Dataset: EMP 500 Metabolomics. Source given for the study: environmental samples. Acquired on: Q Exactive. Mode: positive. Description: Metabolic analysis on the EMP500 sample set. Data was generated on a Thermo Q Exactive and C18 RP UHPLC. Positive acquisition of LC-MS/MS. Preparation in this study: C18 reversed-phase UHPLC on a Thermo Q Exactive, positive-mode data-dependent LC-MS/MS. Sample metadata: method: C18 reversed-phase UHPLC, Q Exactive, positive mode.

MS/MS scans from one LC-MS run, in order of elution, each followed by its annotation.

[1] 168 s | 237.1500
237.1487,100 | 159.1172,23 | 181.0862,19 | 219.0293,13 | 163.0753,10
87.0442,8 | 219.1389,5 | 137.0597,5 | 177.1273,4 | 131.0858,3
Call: Composition C14H21O3+; not identified further. Estimated probability 1.00.
Annotated peaks: 87.0442 = C4H7O2+ (C10H14O lost); 131.0858 = C10H11+ (C4H10O3 lost); 137.0597 = C8H9O2+ (C6H12O lost); 159.1172 = C12H15+ (C2H6O3 lost); 163.0753 = C10H11O2+ (C4H10O lost); 177.1273 = C12H17O+ (C2H4O2 lost); 181.0862 = C10H13O3+ (C4H8 lost); 219.1389 = C14H19O2+ (H2O lost); 237.1487 = C14H21O3+ (precursor)

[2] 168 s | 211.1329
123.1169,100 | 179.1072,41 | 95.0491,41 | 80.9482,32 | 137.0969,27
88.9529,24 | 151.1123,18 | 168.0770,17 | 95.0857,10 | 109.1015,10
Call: Composition C12H19O3+; not identified further. Estimated probability 1.00.
Annotated peaks: 95.0491 = C6H7O+ (C6H12O2 lost); 95.0857 = C7H11+ (C5H8O3 lost); 109.1015 = C8H13+ (C4H6O3 lost); 123.1169 = C9H15+ (C3H4O3 lost); 137.0969 = C9H13O+ (C3H6O2 lost); 151.1123 = C10H15O+ (C2H4O2 lost); 179.1072 = C11H15O2+ (CH4O lost)

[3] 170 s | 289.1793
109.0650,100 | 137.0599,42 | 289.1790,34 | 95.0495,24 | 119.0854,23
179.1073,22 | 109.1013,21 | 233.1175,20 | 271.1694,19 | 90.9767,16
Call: Composition C18H25O3+; not identified further. Estimated probability 1.00.
Annotated peaks: 95.0495 = C6H7O+ (C12H18O2 lost); 109.0650 = C7H9O+ (C11H16O2 lost); 109.1013 = C8H13+ (C10H12O3 lost); 119.0854 = C9H11+ (C9H14O3 lost); 137.0599 = C8H9O2+ (C10H16O lost); 179.1073 = C11H15O2+ (C7H10O lost); 233.1175 = C14H17O3+ (C4H8 lost); 271.1694 = C18H23O2+ (H2O lost); 289.1790 = C18H25O3+ (precursor)

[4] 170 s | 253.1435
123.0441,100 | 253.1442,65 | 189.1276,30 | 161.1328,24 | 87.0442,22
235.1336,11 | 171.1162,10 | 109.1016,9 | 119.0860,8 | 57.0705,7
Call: C14H21O4+; most likely C14H20O4 as [M+H]+. No structure assigned. Estimated probability 0.95.
Annotated peaks: 57.0705 = C4H9+ (C10H12O4 lost); 87.0442 = C4H7O2+ (C10H14O2 lost); 109.1016 = C8H13+ (C6H8O4 lost); 119.0860 = C9H11+ (C5H10O4 lost); 123.0441 = C7H7O2+ (C7H14O2 lost); 161.1328 = C12H17+ (C2H4O4 lost); 171.1162 = C13H15+ (CH6O4 lost); 189.1276 = C13H17O+ (CH2O2 + H2O lost); 235.1336 = C14H19O3+ (H2O lost); 253.1442 = C14H21O4+ (precursor)
Candidates for C14H20O4 [M+H]+, with the chance of each: CC1CCCCC2C(=O)C=CC(O)C2CC(=O)O1 (19%); C=C1C(=O)OC2C(=O)OC(CCCCCCC)C12 (8%); other (73%)

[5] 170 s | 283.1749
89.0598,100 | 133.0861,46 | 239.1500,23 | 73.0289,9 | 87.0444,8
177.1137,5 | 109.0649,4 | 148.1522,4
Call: [M+H]+ of Hexaethylene glycol (C12H26O7); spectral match. OCCOCCOCCOCCOCCOCCO.
Annotated peaks: 87.0444 = C4H7O2+ (C8H20O5 lost); 89.0598 = C4H9O2+ (piece *CCOCCO); 133.0861 = C6H13O3+ (piece *CCOCCOCCO); 239.1500 = C10H23O6+ (C2H4O lost)

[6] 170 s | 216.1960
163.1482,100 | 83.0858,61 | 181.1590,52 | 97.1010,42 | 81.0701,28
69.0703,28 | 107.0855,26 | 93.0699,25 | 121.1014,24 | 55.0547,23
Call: Composition C12H26NO2+; not identified further. Estimated probability 1.00.
Annotated peaks: 55.0547 = C4H7+ (C8H19NO2 lost); 69.0703 = C5H9+ (C7H17NO2 lost); 81.0701 = C6H9+ (C6H17NO2 lost); 83.0858 = C6H11+ (C6H15NO2 lost); 93.0699 = C7H9+ (C5H17NO2 lost); 97.1010 = C7H13+ (C5H13NO2 lost); 107.0855 = C8H11+ (C4H15NO2 lost); 121.1014 = C9H13+ (C3H13NO2 lost); 163.1482 = C12H19+ (2 H2O + NH3 lost); 181.1590 = C12H21O+ (H2O + NH3 lost)

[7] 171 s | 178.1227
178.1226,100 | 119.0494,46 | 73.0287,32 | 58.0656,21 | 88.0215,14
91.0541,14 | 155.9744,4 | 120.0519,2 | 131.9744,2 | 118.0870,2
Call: Composition C11H16NO+; not identified further. Estimated probability 1.00.
Annotated peaks: 58.0656 = C3H8N+ (C8H8O lost); 91.0541 = C7H7+ (C4H9NO lost); 119.0494 = C8H7O+ (C3H9N lost); 178.1226 = C11H16NO+ (precursor)
Candidates for C11H16NO [M]+, with the chance of each: trimethyl(phenacyl)azanium, C[N+](C)(C)CC(=O)c1ccccc1 (40%); (2-formylphenyl)methyl-trimethylazanium, C[N+](C)(C)Cc1ccccc1C=O (14%); (3-formylphenyl)methyl-trimethylazanium, C[N+](C)(C)Cc1cccc(C=O)c1 (10%); (4-formylphenyl)methyl-trimethylazanium, C[N+](C)(C)Cc1ccc(C=O)cc1 (3%); other (33%)

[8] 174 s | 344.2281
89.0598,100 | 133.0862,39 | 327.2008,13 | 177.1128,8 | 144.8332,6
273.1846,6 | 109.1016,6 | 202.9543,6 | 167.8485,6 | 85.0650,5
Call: heptaethylene glycol, OCCOCCOCCOCCOCCOCCOCCO; C14H30O8, [M+NH4]+. No standard was run. Estimated probability 0.93.
Annotated peaks: 85.0650 = C5H9O+; 89.0598 = C4H9O2+ (piece *CCOCCO); 109.1016 = C8H13+; 133.0862 = C6H13O3+ (piece *CCOCCOCCO); 177.1128 = C8H17O4+ (piece *CCOCCOCCOCCO); 327.2008 = C14H31O8+ (NH3 lost)
Candidates for C14H30O8 [M+NH4]+, with the chance of each: heptaethylene glycol, OCCOCCOCCOCCOCCOCCOCCO (93%); other (7%)

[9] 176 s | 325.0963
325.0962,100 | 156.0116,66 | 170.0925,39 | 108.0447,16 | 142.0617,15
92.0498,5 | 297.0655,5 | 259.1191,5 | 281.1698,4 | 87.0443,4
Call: C13H17N4O4S+; most likely C13H16N4O4S as [M+H]+. No structure assigned. Estimated probability 0.98.
Annotated peaks: 87.0443 = C4H7O2+; 92.0498 = C6H6N+; 108.0447 = C6H6NO+; 142.0617 = C5H8N3O2+ (C8H9NO2S lost); 156.0116 = C6H6NO2S+ (C7H11N3O2 lost); 170.0925 = C7H12N3O2+ (C6H5NO2S lost); 259.1191 = C13H15N4O2+ (H2O2S lost); 297.0655 = C11H13N4O4S+ (C2H4 lost); 325.0962 = C13H17N4O4S+ (precursor)
Candidates for C13H16N4O4S [M+H]+, with the chance of each: CCOc1nc(NS(=O)(=O)c2ccc(N)cc2)cc(OC)n1 (in silico) (9%); CCOc1cc(NS(=O)(=O)c2ccc(N)cc2)nc(OC)n1 (in silico) (5%); CCOc1cc(OC)nc(NS(=O)(=O)c2ccc(N)cc2)n1 (in silico) (3%); other (83%)

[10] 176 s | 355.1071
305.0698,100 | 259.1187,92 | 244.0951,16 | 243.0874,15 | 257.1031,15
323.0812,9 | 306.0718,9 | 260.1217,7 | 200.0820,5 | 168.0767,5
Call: C14H19N4O5S+; most likely C14H18N4O5S as [M+H]+. No structure assigned. Estimated probability 0.97.
Annotated peaks: 168.0767 = C7H10N3O2+ (C7H9NO3S lost); 200.0820 = C11H10N3O+ (C3H9NO4S lost); 243.0874 = C12H11N4O2+ (C2H8O3S lost); 244.0951 = C12H12N4O2+•; 257.1031 = C13H13N4O2+ (CH6O3S lost); 259.1187 = C13H15N4O2+ (CH4O3S lost); 305.0698 = C13H13N4O3S+ (CH6O2 lost); 323.0812 = C13H15N4O4S+ (CH4O lost)

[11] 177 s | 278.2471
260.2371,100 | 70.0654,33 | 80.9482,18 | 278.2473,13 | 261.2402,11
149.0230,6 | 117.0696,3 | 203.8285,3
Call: C18H32NO+; most likely C18H31NO as [M+H]+. No structure assigned. Estimated probability 0.95.
Annotated peaks: 70.0654 = C4H8N+; 260.2371 = C18H30N+ (H2O lost); 278.2473 = C18H32NO+ (precursor)
Candidates for C18H31NO [M+H]+, with the chance of each: Lepadin B, CCCCC=CC=CC1CCCC2NC(C)C(O)CC12 (21%); CC(C=C1CN2CCCC2C(C)(O)C1)C1CCCCC1 (7%); CCC=CC1C=CC2CCCC2C1CCC(O)C(C)N (7%); other (65%)

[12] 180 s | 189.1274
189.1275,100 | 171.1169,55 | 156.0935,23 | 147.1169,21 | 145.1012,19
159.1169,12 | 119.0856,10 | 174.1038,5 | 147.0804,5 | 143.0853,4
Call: Composition C13H17O+; not identified further. Estimated probability 1.00.
Annotated peaks: 119.0856 = C9H11+ (C4H6O lost); 143.0853 = C11H11+ (C2H6O lost); 145.1012 = C11H13+ (C2H4O lost); 147.0804 = C10H11O+ (C3H6 lost); 147.1169 = C11H15+ (C2H2O lost); 156.0935 = C12H12+•; 159.1169 = C12H15+ (CH2O lost); 171.1169 = C13H15+ (H2O lost); 189.1275 = C13H17O+ (precursor)

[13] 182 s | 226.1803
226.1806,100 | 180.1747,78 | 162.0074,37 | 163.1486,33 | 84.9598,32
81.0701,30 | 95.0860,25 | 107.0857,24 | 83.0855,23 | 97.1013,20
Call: Composition C13H24NO2+; not identified further. Estimated probability 1.00.
Annotated peaks: 81.0701 = C6H9+ (C7H15NO2 lost); 83.0855 = C6H11+ (C7H13NO2 lost); 95.0860 = C7H11+ (C6H13NO2 lost); 97.1013 = C7H13+ (C6H11NO2 lost); 107.0857 = C8H11+ (C5H13NO2 lost); 163.1486 = C12H19+ (CH5NO2 lost); 180.1747 = C12H22N+ (CH2O2 lost); 226.1806 = C13H24NO2+ (precursor)

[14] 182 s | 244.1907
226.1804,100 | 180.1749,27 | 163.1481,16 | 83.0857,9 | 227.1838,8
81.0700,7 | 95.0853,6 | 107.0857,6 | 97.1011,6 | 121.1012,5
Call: C13H26NO3+; most likely C13H25NO3 as [M+H]+. No structure assigned. Class: Fatty Acyls. Estimated probability 0.99.
Annotated peaks: 81.0700 = C6H9+ (C7H17NO3 lost); 83.0857 = C6H11+ (C7H15NO3 lost); 95.0853 = C7H11+ (C6H15NO3 lost); 97.1011 = C7H13+ (C6H13NO3 lost); 107.0857 = C8H11+ (C5H15NO3 lost); 121.1012 = C9H13+ (C4H13NO3 lost); 163.1481 = C12H19+ (CH7NO3 lost); 180.1749 = C12H22N+ (CH2O2 + H2O lost); 226.1804 = C13H24NO2+ (H2O lost)
Candidates for C13H25NO3 [M+H]+, with the chance of each: 13-amino-13-oxotridecanoic acid, NC(=O)CCCCCCCCCCCC(=O)O (in silico) (21%); other (79%)

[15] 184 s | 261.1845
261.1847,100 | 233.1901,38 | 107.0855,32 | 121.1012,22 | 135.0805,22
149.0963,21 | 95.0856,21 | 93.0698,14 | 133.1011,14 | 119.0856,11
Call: Composition C17H25O2+; not identified further. Estimated probability 1.00.
Annotated peaks: 93.0698 = C7H9+ (C10H16O2 lost); 95.0856 = C7H11+ (C10H14O2 lost); 107.0855 = C8H11+ (C9H14O2 lost); 119.0856 = C9H11+ (C8H14O2 lost); 121.1012 = C9H13+ (C8H12O2 lost); 133.1011 = C10H13+ (C7H12O2 lost); 135.0805 = C9H11O+ (C8H14O lost); 149.0963 = C10H13O+ (C7H12O lost); 233.1901 = C16H25O+ (CO lost); 261.1847 = C17H25O2+ (precursor)

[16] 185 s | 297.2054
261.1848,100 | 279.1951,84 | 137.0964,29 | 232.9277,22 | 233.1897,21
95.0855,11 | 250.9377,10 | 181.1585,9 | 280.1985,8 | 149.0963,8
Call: Composition C17H29O4+; not identified further. Estimated probability 0.99.
Annotated peaks: 95.0855 = C7H11+; 137.0964 = C9H13O+ (C8H16O3 lost); 149.0963 = C10H13O+ (C7H16O3 lost); 181.1585 = C12H21O+ (C5H8O3 lost); 233.1897 = C16H25O+ (CH2O2 + H2O lost); 261.1848 = C17H25O2+ (2 H2O lost); 279.1951 = C17H27O3+ (H2O lost)

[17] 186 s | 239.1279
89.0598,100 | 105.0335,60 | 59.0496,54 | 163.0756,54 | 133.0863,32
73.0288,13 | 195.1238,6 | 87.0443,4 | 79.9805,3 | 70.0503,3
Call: C13H19O4+; most likely C13H18O4 as [M+H]+. No structure assigned. Estimated probability 0.93.
Annotated peaks: 59.0496 = C3H7O+ (C10H12O3 lost); 73.0288 = C3H5O2+ (C10H14O2 lost); 87.0443 = C4H7O2+ (C9H12O2 lost); 89.0598 = C4H9O2+ (C9H10O2 lost); 105.0335 = C7H5O+ (C6H14O3 lost); 133.0863 = C6H13O3+ (C7H6O lost); 163.0756 = C10H11O2+ (C3H8O2 lost)
Candidates for C13H18O4 [M+H]+, with the chance of each: 2-[2-(2-methoxyethoxy)ethoxy]-1-phenylethanone, COCCOCCOCC(=O)c1ccccc1 (14%); 1-(2-hydroxypropoxy)propan-2-yl benzoate, CC(O)COCC(C)OC(=O)c1ccccc1 (9%); other (77%)

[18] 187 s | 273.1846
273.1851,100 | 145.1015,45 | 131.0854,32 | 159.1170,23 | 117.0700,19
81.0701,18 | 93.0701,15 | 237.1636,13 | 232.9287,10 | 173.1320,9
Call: Composition C18H25O2+; not identified further. Estimated probability 1.00.
Annotated peaks: 81.0701 = C6H9+ (C12H16O2 lost); 93.0701 = C7H9+ (C11H16O2 lost); 117.0700 = C9H9+ (C9H16O2 lost); 131.0854 = C10H11+ (C8H14O2 lost); 145.1015 = C11H13+ (C7H12O2 lost); 159.1170 = C12H15+ (C6H10O2 lost); 173.1320 = C13H17+ (C5H8O2 lost); 237.1636 = C18H21+ (2 H2O lost); 273.1851 = C18H25O2+ (precursor)

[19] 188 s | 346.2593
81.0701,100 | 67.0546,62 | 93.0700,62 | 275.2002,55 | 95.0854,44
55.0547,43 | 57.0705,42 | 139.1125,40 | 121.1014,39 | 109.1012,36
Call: C18H36NO5+; most likely C18H32O5 as [M+NH4]+. No structure assigned. Estimated probability 0.94.
Annotated peaks: 55.0547 = C4H7+; 57.0705 = C4H9+; 67.0546 = C5H7+; 81.0701 = C6H9+; 93.0700 = C7H9+; 95.0854 = C7H11+; 109.1012 = C8H13+; 121.1014 = C9H13+; 139.1125 = C9H15O+; 275.2002 = C18H27O2+ (H9NO3 lost)

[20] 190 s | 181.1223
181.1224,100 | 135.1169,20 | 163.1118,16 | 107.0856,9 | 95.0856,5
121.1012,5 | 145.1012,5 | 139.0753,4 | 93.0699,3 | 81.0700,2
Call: C11H16O2, seen as [M+H]+. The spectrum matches Dihydroactinidiolide, CC1(C)CCCC2(C)OC(=O)C=C12 (MSI level 2).
Annotated peaks: 81.0700 = C6H9+ (C5H8O2 lost); 93.0699 = C7H9+ (C4H8O2 lost); 95.0856 = C7H11+ (C4H6O2 lost); 107.0856 = C8H11+ (C3H6O2 lost); 121.1012 = C9H13+ (C2H4O2 lost); 135.1169 = C10H15+ (CH2O2 lost); 139.0753 = C8H11O2+ (C3H6 lost); 145.1012 = C11H13+ (2 H2O lost); 163.1118 = C11H15O+ (H2O lost); 181.1224 = C11H17O2+ (precursor)

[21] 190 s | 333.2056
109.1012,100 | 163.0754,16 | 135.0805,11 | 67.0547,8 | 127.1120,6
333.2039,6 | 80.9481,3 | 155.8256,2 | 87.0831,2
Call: Composition C20H29O4+; not identified further. Estimated probability 1.00.
Annotated peaks: 67.0547 = C5H7+; 109.1012 = C8H13+; 127.1120 = C8H15O+; 135.0805 = C9H11O+ (C11H18O3 lost); 163.0754 = C10H11O2+ (C10H18O2 lost); 333.2039 = C20H29O4+ (precursor)

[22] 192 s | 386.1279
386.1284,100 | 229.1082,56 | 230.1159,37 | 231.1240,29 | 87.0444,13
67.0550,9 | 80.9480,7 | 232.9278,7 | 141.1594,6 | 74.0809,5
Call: C18H20N5O3S+; most likely C18H19N5O3S as [M+H]+. No structure assigned. Estimated probability 0.95.
Annotated peaks: 67.0550 = C5H7+; 87.0444 = C4H7O2+; 229.1082 = C12H13N4O+ (C6H7NO2S lost); 230.1159 = C12H14N4O+•; 231.1240 = C12H15N4O+ (C6H5NO2S lost); 386.1284 = C18H20N5O3S+ (precursor)
Candidates for C18H19N5O3S [M+H]+, with the chance of each: Nc1ccc(S(=O)(=O)Nc2nc3ccccc3nc2N2CCOCC2)cc1 (11%); other (89%)

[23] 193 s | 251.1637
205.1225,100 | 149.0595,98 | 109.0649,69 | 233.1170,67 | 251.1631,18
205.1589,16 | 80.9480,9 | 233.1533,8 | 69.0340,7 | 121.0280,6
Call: Composition C15H23O3+; not identified further. Estimated probability 1.00.
Annotated peaks: 69.0340 = C4H5O+ (C11H18O2 lost); 109.0649 = C7H9O+ (C8H14O2 lost); 121.0280 = C7H5O2+ (C8H18O lost); 149.0595 = C9H9O2+ (C6H14O lost); 205.1225 = C13H17O2+ (C2H6O lost); 205.1589 = C14H21O+ (CH2O2 lost); 233.1533 = C15H21O2+ (H2O lost); 251.1631 = C15H23O3+ (precursor)

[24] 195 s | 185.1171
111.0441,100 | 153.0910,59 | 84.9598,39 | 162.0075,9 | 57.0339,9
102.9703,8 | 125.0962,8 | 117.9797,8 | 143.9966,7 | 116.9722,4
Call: C10H17O3+; most likely C10H16O3 as [M+H]+. No structure assigned. Estimated probability 0.94.
Annotated peaks: 57.0339 = C3H5O+ (C7H12O2 lost); 111.0441 = C6H7O2+ (C4H10O lost); 125.0962 = C8H13O+ (C2H4O2 lost); 153.0910 = C9H13O2+ (CH4O lost)

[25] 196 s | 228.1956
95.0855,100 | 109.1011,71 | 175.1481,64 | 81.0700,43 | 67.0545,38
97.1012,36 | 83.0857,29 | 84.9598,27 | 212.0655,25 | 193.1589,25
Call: Composition C13H26NO2+; not identified further. Estimated probability 1.00.
Annotated peaks: 67.0545 = C5H7+ (C8H19NO2 lost); 81.0700 = C6H9+ (C7H17NO2 lost); 83.0857 = C6H11+ (C7H15NO2 lost); 95.0855 = C7H11+ (C6H15NO2 lost); 97.1012 = C7H13+ (C6H13NO2 lost); 109.1011 = C8H13+ (C5H13NO2 lost); 175.1481 = C13H19+ (2 H2O + NH3 lost); 193.1589 = C13H21O+ (H2O + NH3 lost)

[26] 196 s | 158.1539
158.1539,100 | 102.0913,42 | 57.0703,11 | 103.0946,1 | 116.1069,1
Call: C9H20NO+; most likely C9H19NO as [M+H]+. No structure assigned. Estimated probability 0.98.
Annotated peaks: 57.0703 = C4H9+ (C5H11NO lost); 102.0913 = C5H12NO+ (C4H8 lost); 158.1539 = C9H20NO+ (precursor)

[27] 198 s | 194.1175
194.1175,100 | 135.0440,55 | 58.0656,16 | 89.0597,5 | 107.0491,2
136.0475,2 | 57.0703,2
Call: C11H16NO2+; most likely C11H16NO2 as [M]+. No structure assigned. Estimated probability 0.88.
Annotated peaks: 58.0656 = C3H8N+ (C8H8O2 lost); 135.0440 = C8H7O2+ (C3H9N lost); 194.1175 = C11H16NO2+ (precursor)
Candidates for C11H16NO2 [M]+, with the chance of each: (4-carboxyphenyl)methyl-trimethylazanium, C[N+](C)(C)Cc1ccc(C(=O)O)cc1 (57%); (3-carboxyphenyl)methyl-trimethylazanium, C[N+](C)(C)Cc1cccc(C(=O)O)c1 (6%); other (37%)

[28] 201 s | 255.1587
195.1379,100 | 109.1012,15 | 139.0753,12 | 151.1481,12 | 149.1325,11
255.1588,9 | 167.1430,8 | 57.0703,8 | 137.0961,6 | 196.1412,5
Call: Composition C14H23O4+; not identified further. Estimated probability 0.99.
Annotated peaks: 57.0703 = C4H9+ (C10H14O4 lost); 109.1012 = C8H13+ (C6H10O4 lost); 137.0961 = C9H13O+ (C5H10O3 lost); 139.0753 = C8H11O2+ (C6H12O2 lost); 149.1325 = C11H17+ (C3H6O4 lost); 151.1481 = C11H19+ (C3H4O4 lost); 167.1430 = C11H19O+ (C3H4O3 lost); 195.1379 = C12H19O2+ (C2H4O2 lost); 255.1588 = C14H23O4+ (precursor)

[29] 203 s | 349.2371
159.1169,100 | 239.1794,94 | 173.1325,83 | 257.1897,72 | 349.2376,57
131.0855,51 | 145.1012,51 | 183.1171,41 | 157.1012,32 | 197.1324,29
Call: Composition C21H33O4+; not identified further. Estimated probability 1.00.
Annotated peaks: 131.0855 = C10H11+; 145.1012 = C11H13+; 157.1012 = C12H13+ (C9H20O4 lost); 159.1169 = C12H15+ (C9H18O4 lost); 173.1325 = C13H17+ (C8H16O4 lost); 183.1171 = C14H15+ (C7H18O4 lost); 239.1794 = C18H23+ (C3H10O4 lost); 257.1897 = C18H25O+ (C3H8O3 lost); 349.2376 = C21H33O4+ (precursor)

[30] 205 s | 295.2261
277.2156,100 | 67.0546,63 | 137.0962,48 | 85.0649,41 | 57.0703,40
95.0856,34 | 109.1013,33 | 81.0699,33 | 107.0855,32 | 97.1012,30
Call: Composition C18H31O3+; not identified further. Estimated probability 1.00.
Annotated peaks: 57.0703 = C4H9+; 67.0546 = C5H7+; 81.0699 = C6H9+; 85.0649 = C5H9O+; 95.0856 = C7H11+; 97.1012 = C7H13+ (C11H18O3 lost); 107.0855 = C8H11+ (C10H20O3 lost); 109.1013 = C8H13+ (C10H18O3 lost); 137.0962 = C9H13O+ (C9H18O2 lost); 277.2156 = C18H29O2+ (H2O lost)
